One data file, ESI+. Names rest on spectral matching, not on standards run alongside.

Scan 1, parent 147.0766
56.0498 ... 10 [C3H6N+ (loss of C2H5NO3)] | 84.0448 ... 100 [C4H6NO+ (loss of CH5NO2)] | 102.0555 ... 5 [C4H8NO2+ (loss of CH3NO)]
130.0504 ... 28 [C5H8NO3+ (loss of NH3)]
Level 2: Glutamine | C5H10N2O3 | [M+H]+ | N=C(O)CCC(N)C(=O)O. Eluted at 0.7 min. CE 35.

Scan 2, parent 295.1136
84.0448 ... 100 [C4H6NO+] | 102.0555 ... 36 [C4H8NO2+] | 130.0504 ... 49 [C5H8NO3+]
148.0610 ... 91 [C5H10NO4+]
Ion formula C10H19N2O8+; adduct and structure open. Estimated probability 1.00. Eluted at 0.8 min. CE 35.

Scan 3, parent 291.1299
57.0337 ... 13 | 70.0655 ... 100 [C4H8N+] | 88.0396 ... 18 [C3H6NO2+]
105.8762 ... 5 | 115.0871 ... 11 [C5H11N2O+] | 116.0710 ... 35 [C5H10NO2+]
133.0976 ... 9 [C5H13N2O2+] | 158.0561 ... 8 [C5H8N3O3+] | 158.0928 ... 8
159.0770 ... 9 [C6H11N2O3+] | 170.9951 ... 5 | 176.0671 ... 15 [C5H10N3O4+]
246.1094 ... 6 [C9H16N3O5+ (loss of CH3NO)] | 291.1310 ... 51 [C10H19N4O6+ (precursor)]
C10H18N4O6, [M+H]+: Argininosuccinic acid or an isomer (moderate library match). N=C(NCCCC(N)C(=O)O)NC(CC(=O)O)C(=O)O. Eluted at 0.8 min. CE 35.

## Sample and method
Organism or sample type: Vibrio cholerae
Acquired on: Thermo Fusion Orbitrap
Sample: material: bacterial cells; method: rp pos; strain: N16961 background; sample source: Bacterial origin; factor: mutanat
Data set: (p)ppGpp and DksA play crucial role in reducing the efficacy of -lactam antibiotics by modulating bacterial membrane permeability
